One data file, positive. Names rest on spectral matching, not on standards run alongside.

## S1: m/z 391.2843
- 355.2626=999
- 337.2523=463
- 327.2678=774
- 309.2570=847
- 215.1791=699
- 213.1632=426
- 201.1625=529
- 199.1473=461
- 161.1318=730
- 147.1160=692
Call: [M+H]+ of 12-Ketolithocholic acid (C24H38O4); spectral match. CC(CCC(=O)O)C1CCC2C3CCC4CC(O)CCC4(C)C3CC(=O)C12C Isomers are not excluded. Class: Steroids and steroid derivatives. Observed at 5.4 min.
Annotated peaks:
- 147.1160 C11H15+
- 161.1318 C12H17+
- 199.1473 C15H19+
- 201.1625 C15H21+
- 213.1632 C16H21+
- 215.1791 C16H23+
- 309.2570 C23H33+ loss of CH6O4
- 327.2678 C23H35O+ loss of CH2O2 + H2O
- 355.2626 C24H35O2+ loss of 2 H2O

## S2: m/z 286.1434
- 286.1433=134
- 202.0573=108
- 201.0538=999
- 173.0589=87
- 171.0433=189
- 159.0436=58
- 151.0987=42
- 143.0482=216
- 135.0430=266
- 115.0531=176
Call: Level 2: Piperine | C17H19NO3 | [M+H]+ | O=C(C=CC=Cc1ccc2c(c1)OCO2)N1CCCCC1. Compound class: Alkaloids and derivatives. Observed at 5.5 min.
Annotated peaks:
- 115.0531 C9H7+
- 135.0430 C8H7O2+
- 143.0482 C10H7O+
- 159.0436 C10H7O2+
- 171.0433 C11H7O2+
- 173.0589 C11H9O2+ (*C=CC=Cc1ccc2c(c1)OCO2)
- 201.0538 C12H9O3+ (*C(=O)C=CC=Cc1ccc2c(c1)OCO2)
- 286.1433 C17H20NO3+ precursor

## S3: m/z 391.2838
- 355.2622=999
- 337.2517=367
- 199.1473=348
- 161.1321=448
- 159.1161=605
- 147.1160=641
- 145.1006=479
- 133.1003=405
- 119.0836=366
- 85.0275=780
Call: The ion is C24H39O4+. Class: Steroids and steroid derivatives. Observed at 5.5 min.
Annotated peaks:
- 85.0275 C4H5O2+
- 133.1003 C10H13+
- 145.1006 C11H13+
- 147.1160 C11H15+
- 159.1161 C12H15+
- 161.1321 C12H17+
- 199.1473 C15H19+
- 337.2517 C24H33O+ loss of 3 H2O
- 355.2622 C24H35O2+ loss of 2 H2O

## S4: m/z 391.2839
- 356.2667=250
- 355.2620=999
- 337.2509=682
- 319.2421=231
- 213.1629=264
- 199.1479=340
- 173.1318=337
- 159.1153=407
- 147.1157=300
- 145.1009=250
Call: The ion is C24H39O4+. Class: Steroids and steroid derivatives. Observed at 5.5 min.
Annotated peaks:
- 145.1009 C11H13+
- 147.1157 C11H15+
- 159.1153 C12H15+
- 173.1318 C13H17+
- 199.1479 C15H19+
- 213.1629 C16H21+
- 337.2509 C24H33O+ loss of 3 H2O
- 355.2620 C24H35O2+ loss of 2 H2O

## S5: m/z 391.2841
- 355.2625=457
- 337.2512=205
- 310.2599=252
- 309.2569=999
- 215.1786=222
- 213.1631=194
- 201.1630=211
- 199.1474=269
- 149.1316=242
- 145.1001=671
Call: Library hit: 12-Ketolithocholic acid; C24H38O4; [M+H]+; O=C(O)CCC(C)C1CCC2C3CCC4CC(O)CCC4(C)C3CC(=O)C12C. Compound class: Steroids and steroid derivatives. Observed at 5.6 min.
Annotated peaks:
- 145.1001 C11H13+
- 149.1316 C11H17+
- 199.1474 C15H19+
- 201.1630 C15H21+
- 213.1631 C16H21+
- 215.1786 C16H23+
- 309.2569 C23H33+ loss of CH6O4
- 337.2512 C24H33O+ loss of 3 H2O
- 355.2625 C24H35O2+ loss of 2 H2O

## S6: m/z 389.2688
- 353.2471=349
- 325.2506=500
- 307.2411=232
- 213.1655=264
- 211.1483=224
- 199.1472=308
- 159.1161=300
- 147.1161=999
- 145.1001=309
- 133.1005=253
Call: The ion is C24H37O4+. Class: Steroids and steroid derivatives. Observed at 5.7 min.
Annotated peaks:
- 133.1005 C10H13+
- 145.1001 C11H13+
- 147.1161 C11H15+
- 159.1161 C12H15+
- 199.1472 C15H19+
- 307.2411 C23H31+ loss of CH6O4
- 325.2506 C23H33O+ loss of CH2O2 + H2O
- 353.2471 C24H33O2+ loss of 2 H2O

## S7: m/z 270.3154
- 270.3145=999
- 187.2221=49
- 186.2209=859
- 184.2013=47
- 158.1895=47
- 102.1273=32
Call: The ion is C18H40N+. Class: Organonitrogen compounds. Observed at 5.8 min.
Annotated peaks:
- 158.1895 C10H24N+
- 186.2209 C12H28N+ loss of C6H12
- 270.3145 C18H40N+ precursor

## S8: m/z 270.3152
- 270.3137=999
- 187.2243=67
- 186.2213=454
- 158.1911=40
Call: The ion is C18H40N+. Class: Organonitrogen compounds. Observed at 5.8 min.
Annotated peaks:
- 186.2213 C12H28N+ loss of C6H12
- 270.3137 C18H40N+ precursor

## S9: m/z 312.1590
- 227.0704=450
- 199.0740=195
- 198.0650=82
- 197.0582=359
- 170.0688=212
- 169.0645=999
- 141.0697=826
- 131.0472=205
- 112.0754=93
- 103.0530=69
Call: The ion is C19H22NO3+. Class: Benzodioxoles. Observed at 6.0 min.
Annotated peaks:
- 103.0530 C8H7+
- 112.0754 C6H10NO+
- 141.0697 C11H9+
- 169.0645 C12H9O+
- 197.0582 C13H9O2+
- 199.0740 C13H11O2+

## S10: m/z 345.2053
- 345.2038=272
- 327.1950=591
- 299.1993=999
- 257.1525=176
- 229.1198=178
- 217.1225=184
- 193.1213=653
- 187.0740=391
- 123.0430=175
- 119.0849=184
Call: Tentative: 11-Nor-9-carboxy-.DELTA.9-THC (C21H28O4, [M+H]+), CCCCCc1cc(O)c2c(c1)OC(C)(C)C1CCC(C(=O)O)=CC21, or a close isomer. Class: Organoheterocyclic compounds / Benzopyrans. Observed at 6.5 min.
Annotated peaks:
- 119.0849 C9H11+
- 123.0430 C7H7O2+
- 187.0740 C12H11O2+
- 193.1213 C12H17O2+
- 229.1198 C15H17O2+
- 257.1525 C17H21O2+ loss of C4H8O2
- 299.1993 C20H27O2+ loss of CH2O2
- 327.1950 C21H27O3+ loss of H2O
- 345.2038 C21H29O4+ precursor

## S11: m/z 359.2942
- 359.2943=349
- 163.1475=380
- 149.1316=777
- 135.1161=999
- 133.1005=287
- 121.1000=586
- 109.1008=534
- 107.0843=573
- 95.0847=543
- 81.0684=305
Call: The ion is C24H39O2+. Class: Steroids and steroid derivatives. Observed at 6.8 min.
Annotated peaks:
- 81.0684 C6H9+
- 95.0847 C7H11+
- 107.0843 C8H11+
- 109.1008 C8H13+
- 121.1000 C9H13+
- 133.1005 C10H13+
- 135.1161 C10H15+
- 149.1316 C11H17+
- 163.1475 C12H19+
- 359.2943 C24H39O2+ precursor

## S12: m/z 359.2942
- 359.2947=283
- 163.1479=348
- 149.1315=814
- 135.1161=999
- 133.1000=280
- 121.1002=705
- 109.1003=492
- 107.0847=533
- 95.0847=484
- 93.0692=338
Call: The ion is C24H39O2+. Class: Steroids and steroid derivatives. Observed at 6.8 min.
Annotated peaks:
- 93.0692 C7H9+
- 95.0847 C7H11+
- 107.0847 C8H11+
- 109.1003 C8H13+
- 121.1002 C9H13+
- 133.1000 C10H13+
- 135.1161 C10H15+
- 149.1315 C11H17+
- 163.1479 C12H19+
- 359.2947 C24H39O2+ precursor

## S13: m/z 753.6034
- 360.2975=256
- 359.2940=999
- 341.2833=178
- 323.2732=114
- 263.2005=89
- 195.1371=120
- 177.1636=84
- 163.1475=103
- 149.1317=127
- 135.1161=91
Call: The ion is C48H81O6+. Class: Steroids and steroid derivatives. Observed at 6.9 min.
Annotated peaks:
- 135.1161 C10H15+
- 149.1317 C11H17+
- 163.1475 C12H19+
- 177.1636 C13H21+
- 195.1371 C12H19O2+
- 341.2833 C24H37O+
- 359.2940 C24H39O2+

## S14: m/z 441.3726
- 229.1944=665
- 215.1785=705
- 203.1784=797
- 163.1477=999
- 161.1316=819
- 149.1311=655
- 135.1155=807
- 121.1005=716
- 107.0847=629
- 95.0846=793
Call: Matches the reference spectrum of Soyaspongenol C. Formula C30H48O2, ion [M+H]+, structure CC1(C)C=CC2(C)CCC3(C)C(=CCC4C5(C)CCC(O)C(C)(CO)C5CCC43C)C2C1. No standard was run, so an isomer is possible. Class: Lipids and lipid-like molecules / Prenol lipids. Observed at 7.3 min.
Annotated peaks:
- 95.0846 C7H11+
- 107.0847 C8H11+
- 121.1005 C9H13+
- 135.1155 C10H15+
- 149.1311 C11H17+
- 161.1316 C12H17+
- 163.1477 C12H19+
- 203.1784 C15H23+
- 215.1785 C16H23+
- 229.1944 C17H25+

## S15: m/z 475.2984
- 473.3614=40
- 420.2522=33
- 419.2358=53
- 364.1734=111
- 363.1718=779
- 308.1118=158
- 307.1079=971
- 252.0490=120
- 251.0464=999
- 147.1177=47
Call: Likely formula C28H43O4P ([M+H]+, ion C28H44O4P+). Class: Organic phosphoric acids and derivatives. Observed at 7.8 min.
Annotated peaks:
- 307.1079 C16H20O4P+
Structure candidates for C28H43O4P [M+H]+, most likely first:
- 0.30 bis(2,4-ditert-butylphenyl) hydrogen phosphate, CC(C)(C)c1ccc(OP(=O)(O)Oc2ccc(C(C)(C)C)cc2C(C)(C)C)c(C(C)(C)C)c1
- 0.07 bis(2,6-ditert-butylphenyl) hydrogen phosphate, CC(C)(C)c1cccc(C(C)(C)C)c1OP(=O)(O)Oc1c(C(C)(C)C)cccc1C(C)(C)C
- 0.04 CC(C)(C)CC(C)(C)c1ccc(OP(=O)(O)Oc2ccc(C(C)(C)CC(C)(C)C)cc2)cc1
- 0.03 bis(3,5-ditert-butylphenyl) hydrogen phosphate, CC(C)(C)c1cc(OP(=O)(O)Oc2cc(C(C)(C)C)cc(C(C)(C)C)c2)cc(C(C)(C)C)c1
- 0.56 other

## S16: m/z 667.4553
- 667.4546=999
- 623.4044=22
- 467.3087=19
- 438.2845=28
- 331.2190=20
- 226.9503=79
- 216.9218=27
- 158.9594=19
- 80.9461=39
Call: Unknown. Observed at 10.5 min.

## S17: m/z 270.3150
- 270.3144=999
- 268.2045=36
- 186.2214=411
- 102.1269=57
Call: The ion is C18H40N+. Class: Organonitrogen compounds. Observed at 10.7 min.
Annotated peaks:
- 102.1269 C6H16N+
- 186.2214 C12H28N+ loss of C6H12
- 270.3144 C18H40N+ precursor

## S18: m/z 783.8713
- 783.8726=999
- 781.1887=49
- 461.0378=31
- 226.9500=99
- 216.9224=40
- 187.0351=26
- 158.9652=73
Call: No confident match or formula. Observed at 11.9 min.

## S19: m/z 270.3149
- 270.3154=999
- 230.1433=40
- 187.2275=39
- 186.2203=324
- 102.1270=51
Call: The ion is C18H40N+. Class: Organonitrogen compounds. Observed at 12.2 min.
Annotated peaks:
- 102.1270 C6H16N+
- 186.2203 C12H28N+ loss of C6H12
- 270.3154 C18H40N+ precursor

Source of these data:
Organism or sample type: Homo sapiens
Instrument: maXis
Preparation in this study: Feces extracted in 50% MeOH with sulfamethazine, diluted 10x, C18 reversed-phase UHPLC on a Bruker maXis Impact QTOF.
Material: feces
Treatment: no buffer
Clinical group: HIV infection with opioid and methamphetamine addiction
Extract: 50% methanol
Method: C18 RP-UHPLC, Bruker maXis Impact
Data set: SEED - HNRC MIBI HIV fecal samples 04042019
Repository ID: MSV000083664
